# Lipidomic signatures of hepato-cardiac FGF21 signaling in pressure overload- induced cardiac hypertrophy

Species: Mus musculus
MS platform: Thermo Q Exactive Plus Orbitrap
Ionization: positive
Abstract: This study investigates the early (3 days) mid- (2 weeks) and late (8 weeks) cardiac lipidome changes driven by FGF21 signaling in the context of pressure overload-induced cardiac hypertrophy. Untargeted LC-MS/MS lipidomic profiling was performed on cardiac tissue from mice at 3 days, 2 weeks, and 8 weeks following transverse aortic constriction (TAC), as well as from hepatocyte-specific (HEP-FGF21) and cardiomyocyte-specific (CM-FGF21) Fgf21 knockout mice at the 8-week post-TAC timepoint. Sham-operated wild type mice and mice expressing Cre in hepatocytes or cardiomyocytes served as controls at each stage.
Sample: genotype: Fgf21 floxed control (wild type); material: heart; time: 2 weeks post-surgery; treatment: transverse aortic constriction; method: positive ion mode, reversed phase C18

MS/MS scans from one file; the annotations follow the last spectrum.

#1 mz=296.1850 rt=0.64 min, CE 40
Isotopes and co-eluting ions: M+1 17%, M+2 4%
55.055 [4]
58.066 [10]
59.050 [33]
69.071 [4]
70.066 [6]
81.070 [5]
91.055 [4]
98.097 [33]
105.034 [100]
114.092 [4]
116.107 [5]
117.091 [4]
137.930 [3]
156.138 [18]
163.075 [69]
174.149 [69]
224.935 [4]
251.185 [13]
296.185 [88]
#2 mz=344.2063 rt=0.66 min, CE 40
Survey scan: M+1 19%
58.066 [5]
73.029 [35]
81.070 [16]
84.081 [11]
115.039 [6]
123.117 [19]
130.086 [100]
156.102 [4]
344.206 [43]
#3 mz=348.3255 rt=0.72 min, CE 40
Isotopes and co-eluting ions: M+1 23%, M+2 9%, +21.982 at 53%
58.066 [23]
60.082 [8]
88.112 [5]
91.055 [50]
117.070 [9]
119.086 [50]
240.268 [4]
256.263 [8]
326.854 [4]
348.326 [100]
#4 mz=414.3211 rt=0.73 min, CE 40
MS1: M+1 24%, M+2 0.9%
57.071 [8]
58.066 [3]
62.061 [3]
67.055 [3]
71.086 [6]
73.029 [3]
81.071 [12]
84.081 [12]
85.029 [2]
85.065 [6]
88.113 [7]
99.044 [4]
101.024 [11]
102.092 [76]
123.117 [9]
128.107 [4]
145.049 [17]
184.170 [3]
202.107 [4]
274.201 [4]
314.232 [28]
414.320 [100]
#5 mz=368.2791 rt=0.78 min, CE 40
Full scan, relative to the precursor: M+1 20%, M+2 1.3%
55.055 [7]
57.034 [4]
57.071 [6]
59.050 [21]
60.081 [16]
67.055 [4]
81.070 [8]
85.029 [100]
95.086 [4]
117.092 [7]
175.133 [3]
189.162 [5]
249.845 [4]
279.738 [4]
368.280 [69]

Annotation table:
1 (296.1850): Formula only (level 4): ion C16H26NO4+; adduct uncertain.
Peaks:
- 55.055 C4H7+
- 58.066 C3H8N+
- 59.050 C3H7O+
- 69.071 C5H9+
- 70.066 C4H8N+
- 81.070 C6H9+
- 98.097 C6H12N+ (C10H14O4 lost)
- 105.034 C7H5O+ (C9H21NO3 lost)
- 114.092 C6H12NO+ (C10H14O3 lost)
- 116.107 C6H14NO+ (C10H12O3 lost)
- 117.091 C6H13O2+ (C10H13NO2 lost)
- 156.138 C9H18NO+ (C7H8O3 lost)
- 163.075 C10H11O2+ (C6H15NO2 lost)
- 174.149 C9H20NO2+ (C7H6O2 lost)
- 296.185 precursor
2 (344.2063): Composition C17H30NO6+; not identified further.
Peaks:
- 58.066 C3H8N+
- 73.029 C3H5O2+
- 81.070 C6H9+
- 84.081 C5H10N+
- 115.039 C5H7O3+
- 123.117 C9H15+
- 130.086 C6H12NO2+
- 156.102 C8H14NO2+ (C9H16O4 lost)
- 344.206 precursor
3 (348.3255): Composition C23H42NO+; not identified further.
Peaks:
- 58.066 C3H8N+
- 60.082 C3H10N+
- 88.112 C5H14N+
- 91.055 C7H7+
- 117.070 C9H9+
- 119.086 C9H11+
- 240.268 C16H34N+ (C7H8O lost)
- 348.326 precursor
4 (414.3211): Best ion formula, uncertain: C23H44NO5+.
Peaks:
- 57.071 C4H9+
- 58.066 C3H8N+
- 62.061 C2H8NO+
- 71.086 C5H11+
- 81.071 C6H9+
- 84.081 C5H10N+
- 85.065 C5H9O+
- 88.113 C5H14N+
- 99.044 C5H7O2+
- 101.024 C4H5O3+
- 102.092 C5H12NO+
- 123.117 C9H15+
- 128.107 C7H14NO+
- 145.049 C6H9O4+
- 202.107 C9H16NO4+
- 274.201 C14H28NO4+ (C9H16O lost)
- 314.232 C17H32NO4+ (C6H12O lost)
- 414.320 precursor
5 (368.2791): Composition C21H38NO4+; not identified further. Likely class: Fatty Acyls.
Peaks:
- 55.055 C4H7+
- 57.034 C3H5O+
- 57.071 C4H9+
- 59.050 C3H7O+
- 60.081 C3H10N+
- 67.055 C5H7+
- 81.070 C6H9+
- 85.029 C4H5O2+
- 95.086 C7H11+
- 117.092 C6H13O2+
- 368.280 precursor
